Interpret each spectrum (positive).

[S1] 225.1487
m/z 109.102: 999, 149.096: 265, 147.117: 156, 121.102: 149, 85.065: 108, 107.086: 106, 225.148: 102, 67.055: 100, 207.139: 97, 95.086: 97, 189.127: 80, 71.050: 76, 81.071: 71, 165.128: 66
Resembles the [M+H]+ spectrum of 7-methylidene-10-oxo-4-propan-2-ylundec-5-enoic acid (C=C(C=CC(CCC(=O)O)C(C)C)CCC(C)=O, m/z 253.1798); the precursor differs by -C2H4. (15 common, 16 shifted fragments) That gives C13H20O3 ([M+H]+). Treat the relationship as a lead only. RT = 6.3 min.
Annotated peaks: 67.055: C5H7+ | 81.071: C6H9+ | 85.065: C5H9O+ | 95.086: C7H11+ | 107.086: C8H11+ | 109.102: C8H13+ | 121.102: C9H13+ | 147.117: C11H15+ | 149.096: C10H13O+ | 165.128: C11H17O+ | 189.127: C13H17O+ | 207.139: C13H19O2+ | 225.148: precursor

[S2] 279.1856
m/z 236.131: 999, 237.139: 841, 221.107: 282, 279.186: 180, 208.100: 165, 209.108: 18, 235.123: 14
C19H23N2+; most likely C19H22N2 as [M+H]+. No structure assigned. Estimated probability 0.91. RT = 6.3 min.
Candidates for C19H22N2 [M+H]+, with the chance of each: CCN(c1ccc(-c2cc3ccccc3[nH]2)cc1)C(C)C (in silico) (10%) | not listed (90%)
Annotated peaks: 208.100: C14H12N2+• | 221.107: C15H13N2+ | 236.131: C16H16N2+• | 237.139: C16H17N2+ | 279.186: precursor

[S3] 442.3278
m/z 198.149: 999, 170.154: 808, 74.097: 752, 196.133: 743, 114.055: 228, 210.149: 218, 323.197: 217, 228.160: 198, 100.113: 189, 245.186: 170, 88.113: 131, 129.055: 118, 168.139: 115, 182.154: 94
C23H44N3O5+ fits the precursor and fragments; [M+H]+ of C23H43N3O5. Structure not assigned. RT = 6.3 min.
Annotated peaks: 74.097: C4H12N+ | 88.113: C5H14N+ | 100.113: C6H14N+ | 114.055: C5H8NO2+ | 129.055: C6H9O3+ | 168.139: C10H18NO+ | 170.154: C10H20NO+ | 182.154: C11H20NO+ | 196.133: C11H18NO2+ | 198.149: C11H20NO2+ | 210.149: C12H20NO2+ | 228.160: C12H22NO3+ | 245.186: C12H25N2O3+

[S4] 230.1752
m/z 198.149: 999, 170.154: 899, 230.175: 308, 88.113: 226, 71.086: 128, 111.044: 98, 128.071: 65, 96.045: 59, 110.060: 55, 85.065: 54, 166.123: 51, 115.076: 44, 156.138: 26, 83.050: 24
C12H24NO3+; most likely C12H23NO3 as [M+H]+. No structure assigned. Estimated probability 0.99. RT = 6.4 min.
Annotated peaks: 71.086: C5H11+ | 85.065: C5H9O+ | 88.113: C5H14N+ | 96.045: C5H6NO+ | 110.060: C6H8NO+ | 111.044: C6H7O2+ | 115.076: C6H11O2+ | 128.071: C6H10NO2+ | 166.123: C10H16NO+ | 170.154: C10H20NO+ | 198.149: C11H20NO2+ | 230.175: precursor

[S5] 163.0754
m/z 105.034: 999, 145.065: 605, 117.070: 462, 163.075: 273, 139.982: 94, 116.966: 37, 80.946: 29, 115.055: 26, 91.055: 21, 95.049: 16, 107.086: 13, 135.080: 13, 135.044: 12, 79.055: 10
C10H11O2+; most likely C10H10O2 as [M+H]+. No structure assigned. Estimated probability 0.80. RT = 6.4 min.
Candidates for C10H10O2 [M+H]+, with the chance of each: Benzoylacetone, CC(=O)CC(=O)c1ccccc1 (6%) | 4-oxo-4-phenylbutanal, O=CCCC(=O)c1ccccc1 (3%) | Allyl benzoate, C=CCOC(=O)c1ccccc1 (3%) | not listed (88%)
Annotated peaks: 105.034: C7H5O+ | 117.070: C9H9+ | 145.065: C10H9O+ | 163.075: precursor

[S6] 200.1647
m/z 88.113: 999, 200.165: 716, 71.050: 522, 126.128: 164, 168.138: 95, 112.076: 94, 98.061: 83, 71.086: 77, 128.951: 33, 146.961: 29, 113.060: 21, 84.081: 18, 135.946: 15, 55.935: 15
The ion is C11H22NO2+. Estimated probability 0.99. RT = 6.5 min.
Annotated peaks: 71.050: C4H7O+ | 71.086: C5H11+ | 88.113: C5H14N+ | 98.061: C5H8NO+ | 112.076: C6H10NO+ | 126.128: C8H16N+ | 168.138: C10H18NO+ | 200.165: precursor

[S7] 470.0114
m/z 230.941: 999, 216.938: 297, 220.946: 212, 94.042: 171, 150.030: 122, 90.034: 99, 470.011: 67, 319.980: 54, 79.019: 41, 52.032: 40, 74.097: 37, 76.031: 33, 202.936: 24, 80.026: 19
C19H13IN5O2, seen as [M]+. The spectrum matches Iodonitrotetrazolium, c1cc([N+](=O)[O-])ccc1-[n+]1nc(-c2ccccc2)nn1-c1ccc(I)cc1 (MSI level 2). Stereochemistry is not determined. RT = 6.5 min

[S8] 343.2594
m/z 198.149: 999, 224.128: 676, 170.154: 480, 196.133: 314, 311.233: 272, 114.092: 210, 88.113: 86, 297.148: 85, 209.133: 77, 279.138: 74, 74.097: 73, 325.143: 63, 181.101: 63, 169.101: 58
C18H35N2O4+; most likely C18H34N2O4 as [M+H]+. No structure assigned. Estimated probability 0.92. RT = 6.5 min.
Annotated peaks: 74.097: C4H12N+ | 88.113: C5H14N+ | 114.092: C6H12NO+ | 169.101: C13H13+ | 170.154: C10H20NO+ | 181.101: C14H13+ | 196.133: C11H18NO2+ | 198.149: C11H20NO2+ | 311.233: C17H31N2O3+

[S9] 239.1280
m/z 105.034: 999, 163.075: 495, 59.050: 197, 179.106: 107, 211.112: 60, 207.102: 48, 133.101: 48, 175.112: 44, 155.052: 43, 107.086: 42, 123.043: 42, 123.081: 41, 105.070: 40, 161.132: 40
C13H19O4+; most likely C13H18O4 as [M+H]+. No structure assigned. Class: Benzene and substituted derivatives. Estimated probability 0.92. RT = 6.6 min.
Annotated peaks: 59.050: C3H7O+ | 105.034: C7H5O+ | 105.070: C8H9+ | 107.086: C8H11+ | 123.043: C7H7O2+ | 123.081: C8H11O+ | 133.101: C10H13+ | 163.075: C10H11O2+ | 175.112: C12H15O+ | 179.106: C11H15O2+ | 207.102: C12H15O3+

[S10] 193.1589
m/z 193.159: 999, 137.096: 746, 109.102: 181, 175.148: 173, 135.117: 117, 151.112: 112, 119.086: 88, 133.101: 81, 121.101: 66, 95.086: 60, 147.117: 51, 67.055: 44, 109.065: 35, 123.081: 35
C13H21O+; most likely C13H20O as [M+H]+. No structure assigned. Estimated probability 0.79. RT = 6.6 min.
Candidates for C13H20O [M+H]+, with the chance of each: Ionone, CC(=O)C=CC1C(C)=CCCC1(C)C (42%) | 3,5,5-trimethyl-6-(2-methylprop-1-enyl)cyclohex-3-en-1-one, CC(C)=CC1C(=O)CC(C)=CC1(C)C (4%) | not listed (54%)
Annotated peaks: 67.055: C5H7+ | 95.086: C7H11+ | 109.065: C7H9O+ | 109.102: C8H13+ | 119.086: C9H11+ | 121.101: C9H13+ | 123.081: C8H11O+ | 133.101: C10H13+ | 135.117: C10H15+ | 137.096: C9H13O+ | 147.117: C11H15+ | 151.112: C10H15O+ | 175.148: C13H19+ | 193.159: precursor

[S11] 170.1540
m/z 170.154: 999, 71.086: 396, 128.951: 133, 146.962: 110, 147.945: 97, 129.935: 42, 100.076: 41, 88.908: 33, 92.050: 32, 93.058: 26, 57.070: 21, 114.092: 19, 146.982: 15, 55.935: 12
The ion is C10H20NO+. May be an in-source fragment. Estimated probability 1.00. RT = 6.6 min.
Annotated peaks: 57.070: C4H9+ | 71.086: C5H11+ | 100.076: C5H10NO+ | 114.092: C6H12NO+ | 170.154: precursor

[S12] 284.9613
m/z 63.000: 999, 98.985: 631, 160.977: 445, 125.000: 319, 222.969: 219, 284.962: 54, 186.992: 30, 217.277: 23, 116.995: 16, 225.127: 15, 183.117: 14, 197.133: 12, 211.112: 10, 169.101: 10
Tris(2-chloroethyl) phosphate, C6H12Cl3O4P, [M+H]+, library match (level 2). SMILES O=P(OCCCl)(OCCCl)OCCCl. RT = 6.7 min

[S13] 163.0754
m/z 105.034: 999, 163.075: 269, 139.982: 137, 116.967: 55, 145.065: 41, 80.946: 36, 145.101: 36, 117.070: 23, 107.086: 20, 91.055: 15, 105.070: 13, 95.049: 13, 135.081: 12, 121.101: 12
The ion is C10H11O2+. Estimated probability 1.00. RT = 6.7 min.
Annotated peaks: 105.034: C7H5O+ | 145.065: C10H9O+ | 163.075: precursor

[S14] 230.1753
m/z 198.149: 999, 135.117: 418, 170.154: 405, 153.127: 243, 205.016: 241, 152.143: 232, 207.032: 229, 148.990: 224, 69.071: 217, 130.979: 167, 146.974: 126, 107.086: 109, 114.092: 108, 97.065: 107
C12H24NO3+; most likely C12H23NO3 as [M+H]+. No structure assigned. Class: Fatty Acyls. Estimated probability 0.94. RT = 6.7 min.
Annotated peaks: 69.071: C5H9+ | 97.065: C6H9O+ | 107.086: C8H11+ | 114.092: C6H12NO+ | 135.117: C10H15+ | 152.143: C10H18N+ | 153.127: C10H17O+ | 170.154: C10H20NO+ | 198.149: C11H20NO2+

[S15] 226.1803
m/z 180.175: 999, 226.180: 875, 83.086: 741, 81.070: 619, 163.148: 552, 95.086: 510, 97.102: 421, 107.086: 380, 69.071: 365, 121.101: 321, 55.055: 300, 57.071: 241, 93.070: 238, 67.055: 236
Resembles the [M+H-H2O]+ spectrum of FA 13:1;O2 (m/z 227.1642); the precursor differs by +HN -O. (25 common, 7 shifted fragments) Ion formula C13H24NO2+. Suggests O replaced by NH (such as acid to amide). The scaffold is a hypothesis. RT = 6.8 min.
Annotated peaks: 55.055: C4H7+ | 57.071: C4H9+ | 67.055: C5H7+ | 69.071: C5H9+ | 81.070: C6H9+ | 83.086: C6H11+ | 93.070: C7H9+ | 95.086: C7H11+ | 97.102: C7H13+ | 107.086: C8H11+ | 121.101: C9H13+ | 163.148: C12H19+ | 180.175: C12H22N+ | 226.180: precursor

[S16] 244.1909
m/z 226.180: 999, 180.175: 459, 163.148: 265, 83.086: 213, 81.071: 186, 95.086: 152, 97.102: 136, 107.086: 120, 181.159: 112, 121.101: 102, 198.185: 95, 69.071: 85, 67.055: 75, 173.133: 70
C13H26NO3+; most likely C13H25NO3 as [M+H]+. No structure assigned. Class: Fatty Acyls. Estimated probability 0.98. RT = 6.8 min.
Candidates for C13H25NO3 [M+H]+, with the chance of each: 13-amino-13-oxotridecanoic acid, NC(=O)CCCCCCCCCCCC(=O)O (in silico) (21%) | not listed (79%)
Annotated peaks: 67.055: C5H7+ | 69.071: C5H9+ | 81.071: C6H9+ | 83.086: C6H11+ | 95.086: C7H11+ | 97.102: C7H13+ | 107.086: C8H11+ | 121.101: C9H13+ | 163.148: C12H19+ | 173.133: C13H17+ | 180.175: C12H22N+ | 181.159: C12H21O+ | 198.185: C12H24NO+ | 226.180: C13H24NO2+

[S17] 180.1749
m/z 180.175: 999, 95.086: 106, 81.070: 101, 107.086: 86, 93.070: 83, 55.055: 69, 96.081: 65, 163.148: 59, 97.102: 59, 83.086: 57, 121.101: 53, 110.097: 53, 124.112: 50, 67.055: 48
The ion is C12H22N+. May be an in-source fragment. Estimated probability 1.00. May be an in-source fragment of S15. RT = 6.8 min.
Annotated peaks: 55.055: C4H7+ | 67.055: C5H7+ | 81.070: C6H9+ | 83.086: C6H11+ | 93.070: C7H9+ | 95.086: C7H11+ | 96.081: C6H10N+ | 97.102: C7H13+ | 107.086: C8H11+ | 110.097: C7H12N+ | 121.101: C9H13+ | 124.112: C8H14N+ | 163.148: C12H19+ | 180.175: precursor

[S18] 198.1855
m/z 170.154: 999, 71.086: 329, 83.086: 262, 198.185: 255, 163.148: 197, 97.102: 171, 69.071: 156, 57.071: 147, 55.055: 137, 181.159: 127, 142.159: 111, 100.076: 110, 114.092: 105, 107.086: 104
The ion is C12H24NO+. Estimated probability 1.00. RT = 6.8 min.
Annotated peaks: 55.055: C4H7+ | 57.071: C4H9+ | 69.071: C5H9+ | 71.086: C5H11+ | 83.086: C6H11+ | 97.102: C7H13+ | 100.076: C5H10NO+ | 107.086: C8H11+ | 114.092: C6H12NO+ | 142.159: C9H20N+ | 163.148: C12H19+ | 170.154: C10H20NO+ | 181.159: C12H21O+ | 198.185: precursor

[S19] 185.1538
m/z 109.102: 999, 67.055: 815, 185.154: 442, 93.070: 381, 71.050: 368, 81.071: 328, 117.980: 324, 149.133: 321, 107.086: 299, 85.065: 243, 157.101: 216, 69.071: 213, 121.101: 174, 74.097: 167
C11H21O2+; most likely C11H20O2 as [M+H]+. No structure assigned. Estimated probability 0.91. RT = 6.8 min.
Annotated peaks: 67.055: C5H7+ | 69.071: C5H9+ | 71.050: C4H7O+ | 81.071: C6H9+ | 85.065: C5H9O+ | 93.070: C7H9+ | 107.086: C8H11+ | 109.102: C8H13+ | 121.101: C9H13+ | 149.133: C11H17+ | 185.154: precursor

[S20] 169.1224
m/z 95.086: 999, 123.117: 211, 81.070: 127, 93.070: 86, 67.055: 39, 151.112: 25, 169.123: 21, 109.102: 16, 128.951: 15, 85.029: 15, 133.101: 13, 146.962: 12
The ion is C10H17O2+. Estimated probability 1.00. RT = 6.9 min.
Annotated peaks: 81.070: C6H9+ | 93.070: C7H9+ | 95.086: C7H11+ | 123.117: C9H15+ | 169.123: precursor

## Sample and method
Source given for the study: environmental samples
Mass spectrometer: Q Exactive
Run details: method: LC-MS/MS positive mode, Q Exactive; material: seawater dissolved organic matter (PPL extract); setting: shipboard incubation experiment
Study: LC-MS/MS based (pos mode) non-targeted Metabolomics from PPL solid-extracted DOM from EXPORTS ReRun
